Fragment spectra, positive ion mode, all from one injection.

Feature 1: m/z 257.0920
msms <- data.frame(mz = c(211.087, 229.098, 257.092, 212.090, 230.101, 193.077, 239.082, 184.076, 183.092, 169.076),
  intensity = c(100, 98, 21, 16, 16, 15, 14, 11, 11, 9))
Ion C14H13N2O3+, likely [M+H]+ of C14H12N2O3; structure open. Confidence 0.99. Observed at 499 s.
Possible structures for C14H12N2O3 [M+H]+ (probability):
- dichotomine A, CC(O)c1nc(C(=O)O)cc2c1[nH]c1ccccc12 (0.28)
- other (0.72)
Assigned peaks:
- 257.092 C14H13N2O3+ (precursor)
- 239.082 C14H11N2O2+ loss of H2O
- 229.098 C13H13N2O2+ loss of CO
- 211.087 C13H11N2O+ loss of CH2O2
- 193.077 C13H9N2+ loss of CH2O2 + H2O
- 184.076 C12H10NO+ loss of C2H3NO2
- 183.092 C12H11N2+ loss of C2H2O3
- 169.076 C11H9N2+ loss of C3H4O3

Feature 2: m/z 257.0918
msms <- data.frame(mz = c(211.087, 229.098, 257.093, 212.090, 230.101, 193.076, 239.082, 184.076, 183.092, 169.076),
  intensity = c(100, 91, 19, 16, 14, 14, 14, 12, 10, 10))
Ion C14H13N2O3+, likely [M+H]+ of C14H12N2O3; structure open. Confidence 0.99. Observed at 500 s.
Possible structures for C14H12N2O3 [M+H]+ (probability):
- dichotomine A, CC(O)c1nc(C(=O)O)cc2c1[nH]c1ccccc12 (0.28)
- other (0.72)
Assigned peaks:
- 257.093 C14H13N2O3+ (precursor)
- 239.082 C14H11N2O2+ loss of H2O
- 229.098 C13H13N2O2+ loss of CO
- 211.087 C13H11N2O+ loss of CH2O2
- 193.076 C13H9N2+ loss of CH2O2 + H2O
- 184.076 C12H10NO+ loss of C2H3NO2
- 183.092 C12H11N2+ loss of C2H2O3
- 169.076 C11H9N2+ loss of C3H4O3

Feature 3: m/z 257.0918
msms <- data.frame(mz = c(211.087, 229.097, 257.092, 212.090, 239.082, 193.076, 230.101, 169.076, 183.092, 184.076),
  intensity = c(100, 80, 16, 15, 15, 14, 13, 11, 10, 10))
Ion C14H13N2O3+, likely [M+H]+ of C14H12N2O3; structure open. Confidence 0.99. Observed at 502 s.
Possible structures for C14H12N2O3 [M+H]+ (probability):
- dichotomine A, CC(O)c1nc(C(=O)O)cc2c1[nH]c1ccccc12 (0.28)
- other (0.72)
Assigned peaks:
- 257.092 C14H13N2O3+ (precursor)
- 239.082 C14H11N2O2+ loss of H2O
- 229.097 C13H13N2O2+ loss of CO
- 211.087 C13H11N2O+ loss of CH2O2
- 193.076 C13H9N2+ loss of CH2O2 + H2O
- 184.076 C12H10NO+ loss of C2H3NO2
- 183.092 C12H11N2+ loss of C2H2O3
- 169.076 C11H9N2+ loss of C3H4O3

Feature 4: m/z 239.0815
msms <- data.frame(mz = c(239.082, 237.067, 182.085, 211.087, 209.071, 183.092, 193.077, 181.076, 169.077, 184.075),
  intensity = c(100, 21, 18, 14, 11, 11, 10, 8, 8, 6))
Formula only (level 4): ion C14H11N2O2+; adduct uncertain. Observed at 504 s.
Assigned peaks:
- 239.082 C14H11N2O2+ (precursor)
- 211.087 C13H11N2O+ loss of CO
- 209.071 C13H9N2O+ loss of CH2O
- 193.077 C13H9N2+ loss of CH2O2
- 184.075 C12H10NO+ loss of C2HNO
- 183.092 C12H11N2+ loss of C2O2
- 182.085 C12H10N2+•
- 181.076 C12H9N2+ loss of C2H2O2
- 169.077 C11H9N2+ loss of C3H2O2

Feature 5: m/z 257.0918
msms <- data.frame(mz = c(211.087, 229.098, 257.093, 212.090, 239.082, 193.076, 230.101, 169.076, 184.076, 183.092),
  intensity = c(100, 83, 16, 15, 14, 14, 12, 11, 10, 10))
Ion C14H13N2O3+, likely [M+H]+ of C14H12N2O3; structure open. Confidence 0.99. Observed at 505 s.
Possible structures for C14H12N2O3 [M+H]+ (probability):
- dichotomine A, CC(O)c1nc(C(=O)O)cc2c1[nH]c1ccccc12 (0.28)
- other (0.72)
Assigned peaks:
- 257.093 C14H13N2O3+ (precursor)
- 239.082 C14H11N2O2+ loss of H2O
- 229.098 C13H13N2O2+ loss of CO
- 211.087 C13H11N2O+ loss of CH2O2
- 193.076 C13H9N2+ loss of CH2O2 + H2O
- 184.076 C12H10NO+ loss of C2H3NO2
- 183.092 C12H11N2+ loss of C2H2O3
- 169.076 C11H9N2+ loss of C3H4O3

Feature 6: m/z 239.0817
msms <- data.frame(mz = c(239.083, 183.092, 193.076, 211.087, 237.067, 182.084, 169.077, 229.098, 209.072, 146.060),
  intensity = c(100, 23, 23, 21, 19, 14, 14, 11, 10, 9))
Ion formula C14H11N2O2+; adduct and structure open. Confidence 1.00. Observed at 506 s.
Assigned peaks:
- 239.083 C14H11N2O2+ (precursor)
- 211.087 C13H11N2O+ loss of CO
- 193.076 C13H9N2+ loss of CH2O2
- 183.092 C12H11N2+ loss of C2O2
- 182.084 C12H10N2+•
- 169.077 C11H9N2+ loss of C3H2O2
- 146.060 C9H8NO+ loss of C5H3NO

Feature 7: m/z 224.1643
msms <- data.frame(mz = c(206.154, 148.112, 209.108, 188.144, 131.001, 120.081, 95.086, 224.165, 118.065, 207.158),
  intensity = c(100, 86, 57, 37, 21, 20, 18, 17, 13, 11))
Ion C13H22NO2+, likely [M+H]+ of C13H21NO2; structure open. Class: Benzene and substituted derivatives. Confidence 0.95. Observed at 513 s.
Possible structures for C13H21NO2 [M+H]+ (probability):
- 1-[N-(2-hydroxypropyl)-4-methylanilino]propan-2-ol, Cc1ccc(N(CC(C)O)CC(C)O)cc1 (0.34)
- 1-[N-(2-hydroxypropyl)-3-methylanilino]propan-2-ol, Cc1cccc(N(CC(C)O)CC(C)O)c1 (0.15)
- 1-[N-(2-hydroxypropyl)-2-methylanilino]propan-2-ol, Cc1ccccc1N(CC(C)O)CC(C)O (0.06)
- other (0.45)
Assigned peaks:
- 224.165 C13H22NO2+ (precursor)
- 206.154 C13H20NO+ loss of H2O
- 188.144 C13H18N+ loss of 2 H2O
- 148.112 C10H14N+ loss of C3H8O2
- 120.081 C8H10N+
- 118.065 C8H8N+
- 95.086 C7H11+

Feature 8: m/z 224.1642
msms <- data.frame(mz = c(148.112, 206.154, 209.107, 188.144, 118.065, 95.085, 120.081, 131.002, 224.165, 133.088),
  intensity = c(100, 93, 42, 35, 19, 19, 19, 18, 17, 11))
Ion C13H22NO2+, likely [M+H]+ of C13H21NO2; structure open. Class: Benzene and substituted derivatives. Confidence 0.95. Observed at 516 s.
Possible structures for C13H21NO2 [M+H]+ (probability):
- 1-[N-(2-hydroxypropyl)-4-methylanilino]propan-2-ol, Cc1ccc(N(CC(C)O)CC(C)O)cc1 (0.34)
- 1-[N-(2-hydroxypropyl)-3-methylanilino]propan-2-ol, Cc1cccc(N(CC(C)O)CC(C)O)c1 (0.15)
- 1-[N-(2-hydroxypropyl)-2-methylanilino]propan-2-ol, Cc1ccccc1N(CC(C)O)CC(C)O (0.06)
- other (0.45)
Assigned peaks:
- 224.165 C13H22NO2+ (precursor)
- 206.154 C13H20NO+ loss of H2O
- 188.144 C13H18N+ loss of 2 H2O
- 148.112 C10H14N+ loss of C3H8O2
- 120.081 C8H10N+
- 118.065 C8H8N+
- 95.085 C7H11+

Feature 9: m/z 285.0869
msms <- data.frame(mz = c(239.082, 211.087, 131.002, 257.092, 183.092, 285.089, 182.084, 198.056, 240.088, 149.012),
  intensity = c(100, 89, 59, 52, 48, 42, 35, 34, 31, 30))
Ion C15H13N2O4+, likely [M+H]+ of C15H12N2O4; structure open. Confidence 0.93. Observed at 517 s.
Assigned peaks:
- 285.089 C15H13N2O4+ (precursor)
- 257.092 C14H13N2O3+ loss of CO
- 239.082 C14H11N2O2+ loss of CH2O2
- 211.087 C13H11N2O+ loss of C2H2O3
- 198.056 C12H8NO2+ loss of C3H5NO2
- 183.092 C12H11N2+
- 182.084 C12H10N2+•

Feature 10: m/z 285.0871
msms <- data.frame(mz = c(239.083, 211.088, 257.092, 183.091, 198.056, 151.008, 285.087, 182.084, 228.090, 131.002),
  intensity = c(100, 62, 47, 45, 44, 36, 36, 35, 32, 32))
Ion C15H13N2O4+, likely [M+H]+ of C15H12N2O4; structure open. Confidence 0.92. Observed at 520 s.
Assigned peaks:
- 285.087 C15H13N2O4+ (precursor)
- 257.092 C14H13N2O3+ loss of CO
- 239.083 C14H11N2O2+ loss of CH2O2
- 228.090 C13H12N2O2+•
- 211.088 C13H11N2O+ loss of C2H2O3
- 198.056 C12H8NO2+ loss of C3H5NO2
- 183.091 C12H11N2+
- 182.084 C12H10N2+•

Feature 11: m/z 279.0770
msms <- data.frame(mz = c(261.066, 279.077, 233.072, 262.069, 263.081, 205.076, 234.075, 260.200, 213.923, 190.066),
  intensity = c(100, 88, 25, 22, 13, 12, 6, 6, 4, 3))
Ion C16H11N2O3+, likely [M+H]+ of C16H10N2O3; structure open. Confidence 0.91. Observed at 521 s.
Assigned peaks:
- 279.077 C16H11N2O3+ (precursor)
- 261.066 C16H9N2O2+ loss of H2O
- 233.072 C15H9N2O+ loss of CH2O2
- 205.076 C14H9N2+ loss of C2H2O3

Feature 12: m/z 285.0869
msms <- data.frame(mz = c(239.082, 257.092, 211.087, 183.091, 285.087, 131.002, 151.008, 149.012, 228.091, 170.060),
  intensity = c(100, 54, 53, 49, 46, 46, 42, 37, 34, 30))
Ion C15H13N2O4+, likely [M+H]+ of C15H12N2O4; structure open. Confidence 0.92. Observed at 522 s.
Assigned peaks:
- 285.087 C15H13N2O4+ (precursor)
- 257.092 C14H13N2O3+ loss of CO
- 239.082 C14H11N2O2+ loss of CH2O2
- 211.087 C13H11N2O+ loss of C2H2O3
- 183.091 C12H11N2+
- 170.060 C11H8NO+

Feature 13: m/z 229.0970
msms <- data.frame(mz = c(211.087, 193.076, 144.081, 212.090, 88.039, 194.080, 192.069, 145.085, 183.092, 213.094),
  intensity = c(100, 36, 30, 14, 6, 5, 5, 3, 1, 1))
Ion formula C13H13N2O2+; adduct and structure open. Class: Harmala alkaloids. Confidence 0.99. Observed at 526 s.
Assigned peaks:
- 211.087 C13H11N2O+ loss of H2O
- 193.076 C13H9N2+ loss of 2 H2O
- 144.081 C10H10N+ loss of C3H3NO2
- 88.039 C3H6NO2+

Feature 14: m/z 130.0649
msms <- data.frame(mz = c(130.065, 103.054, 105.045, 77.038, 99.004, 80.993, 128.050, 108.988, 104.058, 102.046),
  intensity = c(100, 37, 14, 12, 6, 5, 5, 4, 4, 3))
Ion formula C9H8N+; adduct and structure open. Confidence 1.00. Observed at 542 s.
Assigned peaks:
- 130.065 C9H8N+ (precursor)
- 103.054 C8H7+ loss of HCN
- 77.038 C6H5+ loss of C3H3N

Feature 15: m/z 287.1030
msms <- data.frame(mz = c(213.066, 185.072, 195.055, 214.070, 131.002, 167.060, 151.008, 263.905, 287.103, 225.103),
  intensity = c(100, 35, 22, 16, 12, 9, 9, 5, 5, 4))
Ion C15H15N2O4+, likely [M+H]+ of C15H14N2O4; structure open. Confidence 0.90. Observed at 561 s.
Possible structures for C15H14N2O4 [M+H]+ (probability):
- O=C(OCC(O)CO)c1cc2c(cn1)[nH]c1ccccc12 (in silico) (0.10)
- other (0.90)
Assigned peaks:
- 287.103 C15H15N2O4+ (precursor)
- 225.103 C14H13N2O+ loss of CH2O3
- 213.066 C12H9N2O2+ loss of C3H6O2
- 195.055 C12H7N2O+ loss of C3H8O3
- 185.072 C11H9N2O+
- 167.060 C11H7N2+

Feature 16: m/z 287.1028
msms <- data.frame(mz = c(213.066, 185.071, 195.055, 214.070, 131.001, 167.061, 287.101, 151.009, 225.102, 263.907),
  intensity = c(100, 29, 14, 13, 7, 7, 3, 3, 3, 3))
Ion C15H15N2O4+, likely [M+H]+ of C15H14N2O4; structure open. Confidence 0.91. Observed at 562 s.
Possible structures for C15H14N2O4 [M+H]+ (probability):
- O=C(OCC(O)CO)c1cc2c(cn1)[nH]c1ccccc12 (in silico) (0.10)
- other (0.90)
Assigned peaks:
- 287.101 C15H15N2O4+ (precursor)
- 213.066 C12H9N2O2+ loss of C3H6O2
- 195.055 C12H7N2O+ loss of C3H8O3
- 185.071 C11H9N2O+
- 167.061 C11H7N2+

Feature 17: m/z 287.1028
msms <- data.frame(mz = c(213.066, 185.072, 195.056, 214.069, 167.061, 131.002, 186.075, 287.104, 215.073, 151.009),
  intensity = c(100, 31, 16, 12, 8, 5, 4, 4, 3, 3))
Ion C15H15N2O4+, likely [M+H]+ of C15H14N2O4; structure open. Confidence 0.91. Observed at 563 s.
Possible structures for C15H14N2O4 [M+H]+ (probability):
- O=C(OCC(O)CO)c1cc2c(cn1)[nH]c1ccccc12 (in silico) (0.10)
- other (0.90)
Assigned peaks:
- 287.104 C15H15N2O4+ (precursor)
- 213.066 C12H9N2O2+ loss of C3H6O2
- 195.056 C12H7N2O+ loss of C3H8O3
- 185.072 C11H9N2O+
- 167.061 C11H7N2+

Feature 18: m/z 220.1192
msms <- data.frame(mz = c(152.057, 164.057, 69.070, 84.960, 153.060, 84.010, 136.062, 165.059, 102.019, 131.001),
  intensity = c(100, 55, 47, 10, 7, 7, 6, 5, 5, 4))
Ion C10H14N5O+, likely [M+H]+ of C10H13N5O; structure open. Confidence 0.93. Observed at 573 s.
Possible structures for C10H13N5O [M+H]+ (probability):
- 8-oxo-isopentenyladenine, CC(C)=CCNc1ncnc2[nH]c(=O)[nH]c12 (0.42)
- 6-(3-methylbut-2-enylimino)-3,5-dihydropurin-2-one, CC(C)=CCN=C1NC(=O)NC2=NC=NC21 (0.18)
- other (0.40)
Assigned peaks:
- 164.057 C6H6N5O+ loss of C4H8
- 152.057 C5H6N5O+ loss of C5H8
- 136.062 C5H6N5+ loss of C5H8O
- 69.070 C5H9+

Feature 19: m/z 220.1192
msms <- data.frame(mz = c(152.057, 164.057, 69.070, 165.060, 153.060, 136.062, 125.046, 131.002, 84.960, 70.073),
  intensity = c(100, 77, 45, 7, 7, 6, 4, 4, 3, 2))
Ion formula C10H14N5O+; adduct and structure open. Confidence 1.00. Observed at 574 s.
Assigned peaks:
- 164.057 C6H6N5O+ loss of C4H8
- 152.057 C5H6N5O+ loss of C5H8
- 136.062 C5H6N5+ loss of C5H8O
- 69.070 C5H9+

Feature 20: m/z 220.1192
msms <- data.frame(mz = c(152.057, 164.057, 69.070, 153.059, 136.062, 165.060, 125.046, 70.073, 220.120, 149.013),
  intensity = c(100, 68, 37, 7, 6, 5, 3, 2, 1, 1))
Ion formula C10H14N5O+; adduct and structure open. Confidence 1.00. Observed at 576 s.
Assigned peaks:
- 220.120 C10H14N5O+ (precursor)
- 164.057 C6H6N5O+ loss of C4H8
- 152.057 C5H6N5O+ loss of C5H8
- 136.062 C5H6N5+ loss of C5H8O
- 69.070 C5H9+

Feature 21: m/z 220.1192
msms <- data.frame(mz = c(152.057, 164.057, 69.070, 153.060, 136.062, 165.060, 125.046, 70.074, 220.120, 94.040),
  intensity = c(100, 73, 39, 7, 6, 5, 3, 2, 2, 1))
Ion formula C10H14N5O+; adduct and structure open. Confidence 1.00. Observed at 577 s.
Assigned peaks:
- 220.120 C10H14N5O+ (precursor)
- 164.057 C6H6N5O+ loss of C4H8
- 152.057 C5H6N5O+ loss of C5H8
- 136.062 C5H6N5+ loss of C5H8O
- 69.070 C5H9+

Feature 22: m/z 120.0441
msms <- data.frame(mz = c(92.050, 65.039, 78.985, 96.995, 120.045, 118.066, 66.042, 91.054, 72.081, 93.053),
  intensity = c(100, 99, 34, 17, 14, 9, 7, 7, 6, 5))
Ion formula C7H6NO+; adduct and structure open. Confidence 1.00. Observed at 586 s.
Assigned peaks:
- 120.045 C7H6NO+ (precursor)
- 92.050 C6H6N+ loss of CO
- 65.039 C5H5+ loss of C2HNO

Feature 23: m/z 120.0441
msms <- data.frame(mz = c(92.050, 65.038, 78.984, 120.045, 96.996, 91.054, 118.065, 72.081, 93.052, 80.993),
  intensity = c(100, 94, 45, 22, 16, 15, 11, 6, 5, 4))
Ion formula C7H6NO+; adduct and structure open. Confidence 1.00. Observed at 587 s.
Assigned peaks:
- 120.045 C7H6NO+ (precursor)
- 92.050 C6H6N+ loss of CO
- 65.038 C5H5+ loss of C2HNO

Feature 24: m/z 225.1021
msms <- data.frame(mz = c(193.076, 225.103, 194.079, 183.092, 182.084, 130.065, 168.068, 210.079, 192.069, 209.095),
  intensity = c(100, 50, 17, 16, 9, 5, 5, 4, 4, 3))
Ion formula C14H13N2O+; adduct and structure open. Confidence 1.00. Observed at 592 s.
Assigned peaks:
- 225.103 C14H13N2O+ (precursor)
- 193.076 C13H9N2+ loss of CH4O
- 183.092 C12H11N2+ loss of C2H2O
- 130.065 C9H8N+ loss of C5H5NO

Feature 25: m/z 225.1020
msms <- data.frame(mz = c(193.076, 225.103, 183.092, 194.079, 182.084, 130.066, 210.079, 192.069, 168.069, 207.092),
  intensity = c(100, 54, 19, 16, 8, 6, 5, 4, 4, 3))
Ion formula C14H13N2O+; adduct and structure open. Confidence 1.00. Observed at 593 s.
Assigned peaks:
- 225.103 C14H13N2O+ (precursor)
- 193.076 C13H9N2+ loss of CH4O
- 183.092 C12H11N2+ loss of C2H2O
- 130.066 C9H8N+ loss of C5H5NO

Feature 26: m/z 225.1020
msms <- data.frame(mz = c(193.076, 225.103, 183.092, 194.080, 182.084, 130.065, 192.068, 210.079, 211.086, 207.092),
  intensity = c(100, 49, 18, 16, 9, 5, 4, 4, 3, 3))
Ion formula C14H13N2O+; adduct and structure open. Confidence 1.00. Observed at 596 s.
Assigned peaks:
- 225.103 C14H13N2O+ (precursor)
- 193.076 C13H9N2+ loss of CH4O
- 183.092 C12H11N2+ loss of C2H2O
- 130.065 C9H8N+ loss of C5H5NO

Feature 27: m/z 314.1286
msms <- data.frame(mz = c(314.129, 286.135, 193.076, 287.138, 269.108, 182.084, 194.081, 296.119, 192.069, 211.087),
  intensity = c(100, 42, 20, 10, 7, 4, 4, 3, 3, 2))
Ion C20H16N3O+, likely [M+H]+ of C20H15N3O; structure open. Confidence 0.84. Observed at 597 s.
Possible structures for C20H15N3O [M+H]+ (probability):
- O=CNc1ccccc1C1=Nc2ccccc2Nc2ccccc21 (in silico) (0.15)
- other (0.85)
Assigned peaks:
- 314.129 C20H16N3O+ (precursor)
- 296.119 C20H14N3+ loss of H2O
- 286.135 C19H16N3+ loss of CO
- 269.108 C19H13N2+ loss of CH3NO
- 211.087 C13H11N2O+
- 193.076 C13H9N2+

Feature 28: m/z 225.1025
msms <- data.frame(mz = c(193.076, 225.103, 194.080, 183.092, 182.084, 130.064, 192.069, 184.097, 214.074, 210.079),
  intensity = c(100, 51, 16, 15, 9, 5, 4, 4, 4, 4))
Ion formula C14H13N2O+; adduct and structure open. Confidence 1.00. Observed at 598 s.
Assigned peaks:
- 225.103 C14H13N2O+ (precursor)
- 193.076 C13H9N2+ loss of CH4O
- 183.092 C12H11N2+ loss of C2H2O
- 130.064 C9H8N+ loss of C5H5NO

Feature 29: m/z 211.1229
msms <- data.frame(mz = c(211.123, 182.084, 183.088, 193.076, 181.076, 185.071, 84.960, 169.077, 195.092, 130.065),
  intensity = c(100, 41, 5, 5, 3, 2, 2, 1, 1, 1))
Ion C14H15N2+, likely [M+H]+ of C14H14N2; structure open. Confidence 0.99. Observed at 598 s.
Possible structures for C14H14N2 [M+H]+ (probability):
- 1-propyl-9H-pyrido[3,4-b]indole, CCCc1nccc2c1[nH]c1ccccc12 (0.36)
- 3-Amino-9-ethylcarbazole, CCn1c2ccccc2c2cc(N)ccc21 (0.14)
- other (0.50)
Assigned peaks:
- 211.123 C14H15N2+ (precursor)
- 182.084 C12H10N2+•
- 181.076 C12H9N2+ loss of C2H6

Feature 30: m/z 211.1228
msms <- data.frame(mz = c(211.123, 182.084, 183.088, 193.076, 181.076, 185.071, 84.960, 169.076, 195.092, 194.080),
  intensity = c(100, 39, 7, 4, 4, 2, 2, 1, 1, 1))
Ion C14H15N2+, likely [M+H]+ of C14H14N2; structure open. Confidence 0.99. Observed at 599 s.
Possible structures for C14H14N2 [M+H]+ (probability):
- 1-propyl-9H-pyrido[3,4-b]indole, CCCc1nccc2c1[nH]c1ccccc12 (0.36)
- 3-Amino-9-ethylcarbazole, CCn1c2ccccc2c2cc(N)ccc21 (0.14)
- other (0.50)
Assigned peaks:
- 211.123 C14H15N2+ (precursor)
- 182.084 C12H10N2+•
- 181.076 C12H9N2+ loss of C2H6

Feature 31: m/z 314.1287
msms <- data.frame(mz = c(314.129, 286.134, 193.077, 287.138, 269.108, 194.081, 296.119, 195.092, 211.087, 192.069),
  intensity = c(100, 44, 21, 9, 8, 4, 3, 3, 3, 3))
Ion C20H16N3O+, likely [M+H]+ of C20H15N3O; structure open. Confidence 0.84. Observed at 600 s.
Possible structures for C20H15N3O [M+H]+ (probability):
- O=CNc1ccccc1C1=Nc2ccccc2Nc2ccccc21 (in silico) (0.15)
- other (0.85)
Assigned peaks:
- 314.129 C20H16N3O+ (precursor)
- 296.119 C20H14N3+ loss of H2O
- 286.134 C19H16N3+ loss of CO
- 269.108 C19H13N2+ loss of CH3NO
- 211.087 C13H11N2O+
- 195.092 C13H11N2+
- 193.077 C13H9N2+

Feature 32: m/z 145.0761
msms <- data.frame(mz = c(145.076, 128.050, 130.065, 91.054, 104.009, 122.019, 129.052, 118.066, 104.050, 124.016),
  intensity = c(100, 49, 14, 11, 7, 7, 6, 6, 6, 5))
Ion C9H9N2+, likely [M+H]+ of C9H8N2; structure open. Confidence 0.96. Observed at 601 s.
Possible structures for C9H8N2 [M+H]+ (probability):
- 4-Aminoquinoline, Nc1ccnc2ccccc12 (0.17)
- 3-methylideneisoindol-1-amine, C=C1N=C(N)c2ccccc21 (0.09)
- 3-iminoinden-1-amine, N=C1C=C(N)c2ccccc21 (0.03)
- other (0.71)
Assigned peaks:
- 145.076 C9H9N2+ (precursor)
- 128.050 C9H6N+ loss of NH3
- 118.066 C8H8N+ loss of HCN
- 104.050 C7H6N+ loss of C2H3N
- 91.054 C7H7+ loss of C2H2N2

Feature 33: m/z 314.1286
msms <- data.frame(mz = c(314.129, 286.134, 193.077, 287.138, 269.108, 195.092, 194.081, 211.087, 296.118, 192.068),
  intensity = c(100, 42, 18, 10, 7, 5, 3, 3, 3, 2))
Ion C20H16N3O+, likely [M+H]+ of C20H15N3O; structure open. Confidence 0.84. Observed at 602 s.
Possible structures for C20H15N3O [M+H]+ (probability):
- O=CNc1ccccc1C1=Nc2ccccc2Nc2ccccc21 (in silico) (0.15)
- other (0.85)
Assigned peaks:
- 314.129 C20H16N3O+ (precursor)
- 296.118 C20H14N3+ loss of H2O
- 286.134 C19H16N3+ loss of CO
- 269.108 C19H13N2+ loss of CH3NO
- 211.087 C13H11N2O+
- 195.092 C13H11N2+
- 193.077 C13H9N2+

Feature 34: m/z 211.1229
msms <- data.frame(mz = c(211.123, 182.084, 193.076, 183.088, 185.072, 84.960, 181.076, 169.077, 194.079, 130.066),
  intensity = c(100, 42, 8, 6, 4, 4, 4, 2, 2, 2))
Ion C14H15N2+, likely [M+H]+ of C14H14N2; structure open. Confidence 0.98. Observed at 602 s.
Possible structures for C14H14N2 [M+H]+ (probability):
- 1-propyl-9H-pyrido[3,4-b]indole, CCCc1nccc2c1[nH]c1ccccc12 (0.36)
- 3-Amino-9-ethylcarbazole, CCn1c2ccccc2c2cc(N)ccc21 (0.14)
- other (0.50)
Assigned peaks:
- 211.123 C14H15N2+ (precursor)
- 182.084 C12H10N2+•
- 181.076 C12H9N2+ loss of C2H6
- 169.077 C11H9N2+ loss of C3H6

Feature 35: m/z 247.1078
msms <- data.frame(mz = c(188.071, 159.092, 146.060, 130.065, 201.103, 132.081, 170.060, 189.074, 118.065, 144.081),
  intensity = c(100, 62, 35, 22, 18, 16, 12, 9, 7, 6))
N-Acetyltryptophan, C13H14N2O3, [M+H]+, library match (level 2). SMILES CC(=O)NC(Cc1c[nH]c2ccccc12)C(=O)O. Compound class: Organic acids and derivatives / Carboxylic acids and derivatives. Observed at 603 s.
Assigned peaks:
- 201.103 C12H13N2O+ loss of CH2O2
- 188.071 C11H10NO2+ (*C(Cc1c[nH]c2ccccc12)C(=O)O)
- 170.060 C11H8NO+ loss of C2H7NO2
- 159.092 C10H11N2+ tryptophan immonium
- 146.060 C9H8NO+
- 144.081 C10H10N+
- 132.081 C9H10N+ (*Cc1c[nH]c2ccccc12)
- 130.065 C9H8N+ indolylmethyl (quinolinium)
- 118.065 C8H8N+ (*c1c[nH]c2ccccc12)

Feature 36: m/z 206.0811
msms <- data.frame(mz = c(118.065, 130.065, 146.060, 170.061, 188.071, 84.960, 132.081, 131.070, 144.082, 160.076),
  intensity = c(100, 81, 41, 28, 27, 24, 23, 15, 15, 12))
C11H11NO3, seen as [M+H]+. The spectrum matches Indolelactic acid, O=C(O)C(O)Cc1c[nH]c2ccccc12 (MSI level 2). Belongs to Indoles and derivatives. Observed at 604 s.
Assigned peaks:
- 188.071 C11H10NO2+ loss of H2O
- 170.061 C11H8NO+ loss of 2 H2O
- 160.076 C10H10NO+ loss of CH2O2
- 146.060 C9H8NO+ loss of C2H4O2
- 144.082 C10H10N+ loss of CH2O3
- 132.081 C9H10N+ (*Cc1c[nH]c2ccccc12)
- 130.065 C9H8N+ indolylmethyl (quinolinium)
- 118.065 C8H8N+ (*c1c[nH]c2ccccc12)

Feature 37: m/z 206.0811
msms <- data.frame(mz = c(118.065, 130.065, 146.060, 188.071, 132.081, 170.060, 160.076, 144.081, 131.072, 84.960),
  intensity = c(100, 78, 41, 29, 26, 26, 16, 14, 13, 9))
Neutral formula C11H11NO3 ([M+H]+); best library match Indolelactic acid, SMILES O=C(O)C(O)Cc1c[nH]c2ccccc12. Belongs to Organoheterocyclic compounds > Indoles and derivatives. Observed at 605 s.
Assigned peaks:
- 188.071 C11H10NO2+ loss of H2O
- 170.060 C11H8NO+ loss of 2 H2O
- 160.076 C10H10NO+ loss of CH2O2
- 146.060 C9H8NO+ loss of C2H4O2
- 144.081 C10H10N+ loss of CH2O3
- 132.081 C9H10N+ (*Cc1c[nH]c2ccccc12)
- 130.065 C9H8N+ indolylmethyl (quinolinium)
- 118.065 C8H8N+ (*c1c[nH]c2ccccc12)

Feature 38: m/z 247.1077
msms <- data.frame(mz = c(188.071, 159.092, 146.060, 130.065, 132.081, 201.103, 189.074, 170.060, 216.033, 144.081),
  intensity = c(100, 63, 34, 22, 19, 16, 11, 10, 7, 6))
Putatively N-Acetyltryptophan (C13H14N2O3, [M+H]+): CC(=O)NC(Cc1c[nH]c2ccccc12)C(=O)O No standard was run, so an isomer is possible. Compound class: Organic acids and derivatives > Carboxylic acids and derivatives. Observed at 605 s.
Assigned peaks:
- 201.103 C12H13N2O+ loss of CH2O2
- 188.071 C11H10NO2+ (*C(Cc1c[nH]c2ccccc12)C(=O)O)
- 170.060 C11H8NO+ loss of C2H7NO2
- 159.092 C10H11N2+ tryptophan immonium
- 146.060 C9H8NO+
- 144.081 C10H10N+
- 132.081 C9H10N+ (*Cc1c[nH]c2ccccc12)
- 130.065 C9H8N+ indolylmethyl (quinolinium)

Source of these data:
Sample origin: Pseudomonas fluorescens
Acquired on: maXis
Preparation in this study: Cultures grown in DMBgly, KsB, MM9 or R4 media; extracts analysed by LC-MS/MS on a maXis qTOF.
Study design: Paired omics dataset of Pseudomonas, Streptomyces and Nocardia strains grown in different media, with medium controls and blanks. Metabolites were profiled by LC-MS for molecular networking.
Run details: strain: Pf0-1 LK194 Gac+; medium: DMBgly
Dataset: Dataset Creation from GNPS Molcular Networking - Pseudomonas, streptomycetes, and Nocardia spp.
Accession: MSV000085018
